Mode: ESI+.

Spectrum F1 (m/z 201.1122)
55.0548 (41, C4H7+ (loss of C6H10O4)), 59.0496 (57, C3H7O+ (loss of C7H10O3)), 69.0339 (17), 73.0651 (4, C4H9O+ (loss of C6H8O3)), 83.0493 (100, C5H7O+ (loss of C5H10O3)), 101.0598 (62, C5H9O2+ (loss of C5H8O2)), 111.0442 (3), 112.0476 (3), 115.0754 (6, C6H11O2+ (loss of C4H6O2)), 119.0703 (4, C5H11O3+ (loss of C5H6O))
Interpretation: Level 3: related to the [M+H]+ ion of Ethylene glycol diglycidyl ether, C(COCC1CO1)OCC1CO1, with +C2H2 (+26.0157 Da). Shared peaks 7, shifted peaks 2. Formula C10H16O4, [M+H]+. The formula is firmer than the structure. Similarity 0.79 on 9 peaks. tR 3.3 min.

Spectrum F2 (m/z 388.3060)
69.0339 (36, C4H5O+), 79.0545 (40, C6H7+), 81.0701 (58, C6H9+), 83.0494 (100, C5H7O+), 93.0703 (37, C7H9+), 95.0856 (62, C7H11+), 107.0858 (37, C8H11+), 109.1013 (38, C8H13+), 119.0855 (37, C9H11+), 121.1012 (44, C9H13+), 125.0963 (35, C8H13O+), 133.1010 (35, C10H13+), 137.0600 (71, C8H9O2+), 275.2004 (33, C18H27O2+ (loss of C3H15NO3))
Interpretation: Ion formula C21H42NO5+; adduct and structure open. (p = 0.97). tR 3.3 min.

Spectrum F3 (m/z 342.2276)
57.0340 (58, C3H5O+), 67.0546 (55, C5H7+), 79.0545 (51, C6H7+), 81.0701 (66, C6H9+), 93.0700 (63, C7H9+), 95.0856 (64, C7H11+), 97.0650 (66, C6H9O+), 107.0857 (61, C8H11+), 109.0649 (47, C7H9O+), 121.0650 (49, C8H9O+), 121.1013 (64, C9H13+), 159.0806 (75, C11H11O+ (loss of C7H21NO4)), 233.1540 (51, C15H21O2+ (loss of C3H11NO3)), 289.1797 (100, C18H25O3+ (loss of 2 H2O + NH3))
Interpretation: Ion formula C18H32NO5+; adduct and structure open. (p = 1.00). tR 3.4 min.

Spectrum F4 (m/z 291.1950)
79.0545 (28, C6H7+), 81.0701 (51, C6H9+), 93.0700 (23, C7H9+ (loss of C11H18O3)), 105.0700 (22, C8H9+ (loss of C10H18O3)), 107.0857 (23, C8H11+ (loss of C10H16O3)), 109.0649 (24, C7H9O+ (loss of C11H18O2)), 117.0700 (22, C9H9+ (loss of C9H18O3)), 119.0857 (58, C9H11+ (loss of C9H16O3)), 131.0857 (26, C10H11+ (loss of C8H16O3)), 135.0805 (41, C9H11O+ (loss of C9H16O2)), 145.1013 (40, C11H13+ (loss of C7H14O3)), 147.0806 (43, C10H11O+ (loss of C8H16O2)), 273.1849 (71, C18H25O2+ (loss of H2O)), 291.1952 (100, C18H27O3+ (precursor))
Interpretation: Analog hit: FA 18:4;O | [M+H]+ | delta -2.0157 | -H2. 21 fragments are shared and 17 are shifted. Formula C18H26O3, [M+H]+. Likely change: two fewer hydrogens (one more ring or double bond). Treat the relationship as a lead only. tR 3.4 min.

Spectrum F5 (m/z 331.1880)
67.0547 (15, C5H7+), 79.0545 (13, C6H7+), 81.0701 (26, C6H9+), 85.0651 (12, C5H9O+), 93.0700 (23, C7H9+), 95.0857 (22, C7H11+), 105.0700 (13, C8H9+), 107.0858 (12, C8H11+), 109.1014 (13, C8H13+), 123.0806 (15, C8H11O+), 135.0805 (15, C9H11O+ (loss of C9H17NaO3)), 151.0756 (13, C9H11O2+ (loss of C9H17NaO2)), 277.2156 (13), 331.1884 (100, C18H28NaO4+ (precursor))
Interpretation: Ion formula C18H28NaO4+; adduct and structure open. This ion alone may not settle the call. (p = 0.96). tR 3.4 min.

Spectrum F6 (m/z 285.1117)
71.0859 (11, C5H11+), 83.0857 (10, C6H11+), 95.0856 (12, C7H11+ (loss of C10H6O4)), 99.0805 (11, C6H11O+ (loss of C11H6O3)), 133.1013 (8, C10H13+ (loss of C7H4O4)), 151.1119 (20), 161.0600 (14, C10H9O2+ (loss of C7H8O2)), 221.0601 (18, C15H9O2+ (loss of C2H8O2)), 225.0915 (21, C15H13O2+ (loss of C2H4O2)), 249.1852 (20), 253.0860 (100, C16H13O3+ (loss of CH4O)), 254.0900 (11), 267.1957 (37), 285.1120 (32, C17H17O4+ (precursor))
Interpretation: Ion formula C17H17O4+; adduct and structure open. (p = 1.00). tR 3.4 min.
Chance of each structure for C17H18O5 [M+H-H2O]+: guaiacyl chalcone, COc1cc(C=CC(O)c2ccc(O)c(OC)c2)ccc1O 0.40; other 0.60

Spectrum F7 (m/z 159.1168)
55.9349 (15), 76.9283 (5), 81.0701 (8, C6H9+ (loss of C6H6)), 90.9476 (5), 91.0543 (10, C7H7+ (loss of C5H8)), 105.0700 (9, C8H9+ (loss of C4H6)), 113.9637 (8), 117.0700 (27, C9H9+ (loss of C3H6)), 128.9508 (14), 131.0856 (33, C10H11+ (loss of C2H4)), 135.9454 (6), 146.9614 (9), 153.9562 (5), 159.1171 (100, C12H15+ (precursor))
Interpretation: Ion formula C12H15+; adduct and structure open. (p = 1.00). tR 3.5 min.
Chance of each structure for C12H16O [M+H-H2O]+: 4,6-dimethyl-1,2,3,4-tetrahydronaphthalen-1-ol, Cc1ccc2c(c1)C(C)CCC2O 0.09; 1,6-dimethyl-3,4-dihydro-2H-naphthalen-1-ol, Cc1ccc2c(c1)CCCC2(C)O 0.09; 4,5-dimethyl-1,2,3,4-tetrahydronaphthalen-1-ol, Cc1cccc2c1C(C)CCC2O 0.05; 2,2,5-trimethyl-1,3-dihydroinden-1-ol, Cc1ccc2c(c1)CC(C)(C)C2O 0.03; other 0.74

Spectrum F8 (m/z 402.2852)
67.0546 (86, C5H7+), 81.0701 (100, C6H9+), 93.0700 (90, C7H9+), 95.0857 (84, C7H11+), 105.0700 (69, C8H9+), 107.0857 (91, C8H11+), 109.1014 (99, C8H13+), 119.0857 (75, C9H11+), 121.1013 (65, C9H13+), 133.1014 (72, C10H13+), 145.1014 (64, C11H13+), 159.1171 (64, C12H15+), 229.1437 (85, C12H21O4+ (loss of C9H19NO2)), 275.2004 (72, C18H27O2+ (loss of C3H13NO4))
Interpretation: C21H40NO6+; most likely C21H36O6 as [M+NH4]+. No structure assigned. (p = 0.95). tR 3.5 min.

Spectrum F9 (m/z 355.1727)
141.0524 (5, C5H10NaO3+), 237.1100 (46, C11H18NaO4+ (loss of C5H10O3)), 238.1134 (3), 241.1048 (26, C10H18NaO5+ (loss of C6H10O2)), 242.1086 (1), 355.1733 (100, C16H28NaO7+ (precursor))
Interpretation: C16H28NaO7+; most likely C16H28O7 as [M+Na]+. No structure assigned. (p = 0.98). tR 3.5 min.
Chance of each structure for C16H28O7 [M+Na]+: COC(=O)C(OC(=O)C(OC(=O)C(O)C(C)C)C(C)C)C(C)C 0.09; CCCCC(O)C(=O)OC(=O)C(CCC)OC(=O)C(O)C(C)C 0.03; other 0.88

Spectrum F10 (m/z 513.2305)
81.0701 (8, C6H9+), 109.1013 (8, C8H13+), 195.0629 (11, C8H12NaO4+), 209.0786 (23, C9H14NaO4+), 223.0945 (16, C10H16NaO4+), 227.0889 (10, C9H16NaO5+), 241.1056 (21, C10H18NaO5+), 295.1147 (41, C13H20NaO6+), 309.1311 (28, C14H22NaO6+), 327.1416 (22, C14H24NaO7+ (loss of C9H14O4)), 341.1573 (8, C15H26NaO7+ (loss of C8H12O4)), 395.1679 (22, C18H28NaO8+ (loss of C5H10O3)), 427.1945 (9), 513.2309 (100, C23H38NaO11+ (precursor))
Interpretation: C23H38NaO11+; most likely C23H38O11 as [M+Na]+. No structure assigned. (p = 0.95). tR 3.6 min.

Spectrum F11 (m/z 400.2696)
57.0340 (45, C3H5O+), 59.0609 (47), 67.0546 (44, C5H7+), 81.0701 (61, C6H9+), 93.0700 (40, C7H9+), 95.0856 (62, C7H11+), 109.0649 (44, C7H9O+), 119.0856 (33, C9H11+), 127.0753 (50, C7H11O2+), 129.0549 (37, C6H9O3+), 291.1953 (100, C18H27O3+ (loss of C3H11NO3)), 363.2150 (80), 364.2177 (34), 365.2328 (59, C21H33O5+ (loss of H2O + NH3))
Interpretation: C21H38NO6+; most likely C21H34O6 as [M+NH4]+. No structure assigned. (p = 0.94). tR 3.7 min.

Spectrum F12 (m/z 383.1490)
81.0701 (21, C6H9+), 105.0700 (20, C8H9+), 127.0755 (20, C7H11O2+), 137.0599 (94, C8H9O2+), 161.0599 (67, C10H9O2+), 199.0755 (38, C13H11O2+ (loss of C9H12O4)), 231.0806 (24, C17H11O+ (loss of C5H12O5)), 259.0753 (27), 260.0829 (21, C18H12O2+•), 263.1065 (22, C18H15O2+ (loss of C4H8O4)), 291.1014 (100, C19H15O3+ (loss of C3H8O3)), 291.1948 (30), 292.1064 (17), 323.1271 (23, C20H19O4+ (loss of C2H4O2))
Interpretation: Ion formula C22H23O6+; adduct and structure open. (p = 1.00). tR 3.7 min.

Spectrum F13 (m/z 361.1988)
81.0337 (20, C5H5O+), 81.0701 (16, C6H9+), 83.0858 (22, C6H11+), 95.0493 (13, C6H7O+), 95.0856 (13, C7H11+), 109.1013 (14, C8H13+), 125.0963 (16, C8H13O+), 193.1225 (54, C12H17O2+ (loss of C7H13NaO3)), 194.1258 (15), 211.1330 (34, C12H19O3+ (loss of C7H11NaO2)), 225.1490 (24, C13H21O3+ (loss of C6H9NaO2)), 293.2108 (30, C18H29O3+ (loss of CHNaO2)), 294.2142 (13), 361.1992 (100, C19H30NaO5+ (precursor))
Interpretation: Ion formula C19H30NaO5+; adduct and structure open. This ion alone may not settle the call. (p = 0.93). tR 3.8 min.

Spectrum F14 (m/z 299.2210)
57.0704 (33, C4H9+), 67.0546 (18, C5H7+), 69.0702 (29, C5H9+), 81.0701 (32, C6H9+), 83.0857 (26, C6H11+), 85.0649 (20, C5H9O+), 95.0856 (33, C7H11+), 97.1013 (27, C7H13+), 109.1013 (22, C8H13+ (loss of C9H18O4)), 121.1012 (19, C9H13+ (loss of C8H18O4)), 133.1011 (18, C10H13+ (loss of C7H18O4)), 137.0962 (25, C9H13O+ (loss of C8H18O3)), 249.1849 (67), 267.1953 (100)
Interpretation: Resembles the [M+H]+ spectrum of FA 18:2;O (m/z 297.2424); the precursor differs by +O -CH2. (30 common, 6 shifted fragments) Likely C17H30O4, observed as [M+H]+. The formula is firmer than the structure. tR 4.0 min.

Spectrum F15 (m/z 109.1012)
55.0548 (7, C4H7+ (loss of C4H6)), 67.0546 (100, C5H7+ (loss of C3H6)), 77.9990 (8), 81.0701 (19, C6H9+ (loss of C2H4)), 86.0065 (9), 87.0042 (93), 96.0094 (10), 109.1013 (63, C8H13+ (precursor))
Interpretation: Ion formula C8H13+; adduct and structure open. (p = 1.00). tR 4.0 min.

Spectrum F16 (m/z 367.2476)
67.0546 (40, C5H7+), 81.0701 (65, C6H9+), 91.0543 (35, C7H7+), 93.0700 (49, C7H9+), 95.0856 (44, C7H11+), 105.0700 (40, C8H9+), 107.0856 (35, C8H11+), 119.0857 (48, C9H11+), 125.0962 (57, C8H13O+), 133.1013 (59, C10H13+), 219.1748 (45), 275.2003 (100, C18H27O2+ (loss of C3H8O3)), 349.2379 (42, C21H33O4+ (loss of H2O)), 367.2466 (78, C21H35O5+ (precursor))
Interpretation: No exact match. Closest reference: FA 18:2;O3 ([M+H-H2O]+ 311.2217), shifted by +56.0262 (+C3H4O). 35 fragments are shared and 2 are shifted. Ion formula C21H35O5+. The link is tentative. tR 4.0 min.

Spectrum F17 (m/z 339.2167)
57.0340 (13, C3H5O+), 67.0546 (14, C5H7+), 79.0544 (17, C6H7+), 81.0701 (77, C6H9+), 93.0700 (17, C7H9+), 95.0856 (14, C7H11+), 107.0492 (16, C7H7O+), 107.0856 (16, C8H11+), 109.0649 (100, C7H9O+), 125.0963 (14, C8H13O+), 159.0807 (15), 271.1692 (15), 289.1796 (53), 321.2063 (15, C19H29O4+ (loss of H2O))
Interpretation: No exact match. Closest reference: FA 18:3;O2 ([M+H-H2O]+ 293.2111), shifted by +46.0055 (+CH2O2). 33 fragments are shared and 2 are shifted. That gives C19H31O5+. The scaffold is a hypothesis. tR 4.0 min.

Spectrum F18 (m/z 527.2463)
209.0788 (26, C9H14NaO4+), 223.0945 (28, C10H16NaO4+), 227.0895 (19, C9H16NaO5+), 237.1101 (6, C11H18NaO4+), 241.1049 (7, C10H18NaO5+), 295.1155 (5, C13H20NaO6+), 309.1305 (22, C14H22NaO6+), 313.1251 (11, C13H22NaO7+), 323.1466 (40, C15H24NaO6+), 327.1411 (24, C14H24NaO7+), 409.1837 (25, C19H30NaO8+ (loss of C5H10O3)), 413.1785 (5, C18H30NaO9+ (loss of C6H10O2)), 427.1937 (4, C19H32NaO9+ (loss of C5H8O2)), 527.2471 (100, C24H40NaO11+ (precursor))
Interpretation: C24H40NaO11+; most likely C24H40O11 as [M+Na]+. No structure assigned. (p = 0.94). tR 4.0 min.

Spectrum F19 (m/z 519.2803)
55.0548 (11, C4H7+), 69.0339 (21, C4H5O+), 83.0494 (100, C5H7O+), 87.0443 (5, C4H7O2+), 101.0599 (38, C5H9O2+), 115.0755 (24, C6H11O2+), 169.0862 (9, C9H13O3+), 183.1019 (8, C10H15O3+), 187.0967 (4), 201.1123 (4)
Interpretation: Ion formula C25H43O11+; adduct and structure open. Likely class: Carboxylic acids and derivatives. (p = 0.94). tR 4.2 min.

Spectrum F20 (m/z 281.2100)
57.0704 (63, C4H9+), 67.0546 (60, C5H7+), 71.0859 (74, C5H11+), 81.0701 (100, C6H9+), 85.0650 (49, C5H9O+ (loss of C12H20O2)), 93.0699 (50, C7H9+ (loss of C10H20O3)), 95.0856 (93, C7H11+ (loss of C10H18O3)), 99.0806 (56, C6H11O+ (loss of C11H18O2)), 107.0856 (38, C8H11+ (loss of C9H18O3)), 109.1013 (47, C8H13+ (loss of C9H16O3)), 133.1013 (46, C10H13+ (loss of C7H16O3)), 135.1171 (37, C10H15+ (loss of C7H14O3)), 137.0964 (38, C9H13O+ (loss of C8H16O2)), 263.2012 (73, C17H27O2+ (loss of H2O))
Interpretation: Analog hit: FA 18:3;O | [M+H]+ | delta -14.0157 | -CH2. (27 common, 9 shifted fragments) Formula C17H28O3, [M+H]+. Probably one CH2 fewer (demethylated form or lower homolog); the site is not known. The scaffold is a hypothesis. tR 4.3 min.

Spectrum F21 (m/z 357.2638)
71.0859 (100, C5H11+), 81.0701 (23, C6H9+), 95.0856 (44, C7H11+), 99.0805 (95, C6H11O+), 109.1013 (30, C8H13+), 125.0962 (31, C8H13O+), 137.0962 (27, C9H13O+), 151.1119 (50, C10H15O+), 155.1068 (54, C9H15O2+), 195.1382 (26, C12H19O2+ (loss of C8H18O3)), 275.2002 (39, C18H27O2+ (loss of C2H10O3)), 293.2109 (88, C18H29O3+ (loss of C2H8O2)), 307.2263 (39, C19H31O3+ (loss of CH6O2)), 315.1935 (22)
Interpretation: C20H37O5+; most likely C20H36O5 as [M+H]+. No structure assigned. (p = 0.94). tR 4.3 min.

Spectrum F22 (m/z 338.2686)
67.0546 (12, C5H7+), 79.0545 (11, C6H7+), 81.0701 (20, C6H9+), 93.0701 (18, C7H9+), 95.0856 (23, C7H11+), 105.0702 (14, C8H9+), 107.0857 (18, C8H11+), 109.1013 (15, C8H13+), 119.0858 (13, C9H11+), 121.1013 (18, C9H13+), 133.1013 (18, C10H13+), 137.0963 (14, C9H13O+), 147.1170 (13, C11H15+ (loss of C9H21NO3)), 275.2005 (100, C18H27O2+ (loss of C2H9NO))
Interpretation: Ion formula C20H36NO3+; adduct and structure open. (p = 0.99). tR 4.4 min.

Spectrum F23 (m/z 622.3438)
55.0548 (9, C4H7+), 69.0339 (36, C4H5O+), 83.0493 (100, C5H7O+), 87.0442 (6, C4H7O2+), 101.0598 (31, C5H9O2+), 115.0755 (14, C6H11O2+), 169.0861 (21, C9H13O3+), 183.1018 (10, C10H15O3+), 187.0966 (6, C9H15O4+), 201.1123 (5, C10H17O4+)
Interpretation: C29H52NO13+; most likely C29H48O13 as [M+NH4]+. No structure assigned. (p = 0.97). tR 4.4 min.

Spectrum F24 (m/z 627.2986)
209.0788 (48, C9H14NaO4+), 223.0946 (60, C10H16NaO4+), 227.0894 (36, C9H16NaO5+), 237.1099 (22, C11H18NaO4+), 295.1148 (15, C13H20NaO6+), 309.1305 (49, C14H22NaO6+), 323.1466 (73, C15H24NaO6+), 327.1421 (35, C14H24NaO7+), 337.1619 (14, C16H26NaO6+), 409.1840 (14), 413.1781 (15, C18H30NaO9+), 423.1990 (35, C20H32NaO8+), 427.1927 (18, C19H32NaO9+), 627.3011 (100, C29H48NaO13+ (precursor))
Interpretation: C29H48NaO13+; most likely C29H48O13 as [M+Na]+. No structure assigned. (p = 0.92). tR 4.4 min.

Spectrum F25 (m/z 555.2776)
123.0417 (3, C5H8NaO2+), 141.0522 (5, C5H10NaO3+), 223.0944 (36, C10H16NaO4+), 237.1100 (35, C11H18NaO4+), 241.1048 (33, C10H18NaO5+), 323.1465 (12, C15H24NaO6+), 337.1622 (60, C16H26NaO6+), 338.1660 (5), 341.1577 (39, C15H26NaO7+), 342.1612 (3), 437.2149 (25, C21H34NaO8+ (loss of C5H10O3)), 438.2177 (2), 441.2104 (11), 555.2784 (100, C26H44NaO11+ (precursor))
Interpretation: C26H44NaO11+; most likely C26H44O11 as [M+Na]+. No structure assigned. (p = 0.99). tR 4.4 min.

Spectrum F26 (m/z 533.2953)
55.0548 (11, C4H7+), 83.0494 (100, C5H7O+), 101.0598 (37, C5H9O2+), 115.0755 (29, C6H11O2+), 183.1019 (13, C10H15O3+), 201.1119 (4, C10H17O4+), 215.1279 (4)
Interpretation: Ion formula C26H45O11+; adduct and structure open. (p = 0.95). tR 4.4 min.

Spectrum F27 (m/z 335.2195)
57.0703 (6, C4H9+), 67.0545 (5, C5H7+), 69.0703 (6, C5H9+), 81.0701 (10, C6H9+), 93.0700 (7, C7H9+), 95.0856 (9, C7H11+), 109.1013 (6, C8H13+), 121.1015 (5, C9H13+), 135.1166 (5, C10H15+), 193.1224 (5, C12H17O2+ (loss of C6H15NaO2)), 233.1539 (28, C15H21O2+ (loss of C3H11NaO2)), 293.2087 (8, C16H30NaO3+ (loss of C2H2O)), 303.2303 (8), 335.2195 (100, C18H32NaO4+ (precursor))
Interpretation: C18H32NaO4+; most likely C18H32O4 as [M+Na]+. No structure assigned. (p = 0.96). tR 4.5 min.

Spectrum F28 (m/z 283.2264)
67.0546 (49, C5H7+), 69.0702 (32, C5H9+), 81.0701 (86, C6H9+), 93.0700 (24, C7H9+ (loss of C10H22O3)), 95.0856 (100, C7H11+ (loss of C10H20O3)), 107.0856 (25, C8H11+ (loss of C9H20O3)), 109.1013 (74, C8H13+ (loss of C9H18O3)), 121.1013 (28, C9H13+ (loss of C8H18O3)), 123.1170 (31, C9H15+ (loss of C8H16O3)), 125.0963 (42, C8H13O+ (loss of C9H18O2)), 135.1170 (22, C10H15+ (loss of C7H16O3)), 155.1068 (73), 169.1225 (29), 265.2162 (71, C17H29O2+ (loss of H2O))
Interpretation: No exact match. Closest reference: FA 18:2;O ([M+H]+ 297.2424), shifted by -14.0157 (-CH2). 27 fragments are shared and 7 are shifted. Formula C17H30O3, [M+H]+. Reads as one CH2 fewer (demethylated form or lower homolog). The scaffold is a hypothesis. tR 4.5 min.

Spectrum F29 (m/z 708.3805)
55.0547 (8, C4H7+), 69.0338 (54, C4H5O+), 83.0493 (100, C5H7O+), 87.0442 (6, C4H7O2+), 101.0598 (28, C5H9O2+), 115.0754 (9, C6H11O2+), 155.0705 (9, C8H11O3+), 169.0861 (29, C9H13O3+), 183.1017 (9, C10H15O3+), 187.0967 (7, C9H15O4+), 201.1123 (5, C10H17O4+)
Interpretation: C33H58NO15+; most likely C33H54O15 as [M+NH4]+. No structure assigned. Likely class: Carboxylic acids and derivatives. (p = 0.98). tR 4.5 min.

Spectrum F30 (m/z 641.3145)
209.0786 (32, C9H14NaO4+), 223.0944 (74, C10H16NaO4+), 227.0893 (27, C9H16NaO5+), 237.1099 (42, C11H18NaO4+), 241.1047 (30, C10H18NaO5+), 309.1303 (38, C14H22NaO6+), 323.1464 (60, C15H24NaO6+), 327.1412 (35, C14H24NaO7+), 337.1621 (57, C16H26NaO6+), 341.1577 (22, C15H26NaO7+), 423.1992 (27, C20H32NaO8+), 427.1937 (25, C19H32NaO9+), 437.2148 (20, C21H34NaO8+), 641.3152 (100, C30H50NaO13+ (precursor))
Interpretation: C30H50NaO13+; most likely C30H50O13 as [M+Na]+. No structure assigned. Likely class: Carboxylic acids and derivatives. (p = 0.95). tR 4.5 min.

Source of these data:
Source given for the study: environmental samples
Mass spectrometer: Q Exactive
Preparation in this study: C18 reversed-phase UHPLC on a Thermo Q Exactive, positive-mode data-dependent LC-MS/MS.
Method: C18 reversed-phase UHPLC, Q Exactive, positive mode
Study: EMP 500 Metabolomics
Tags: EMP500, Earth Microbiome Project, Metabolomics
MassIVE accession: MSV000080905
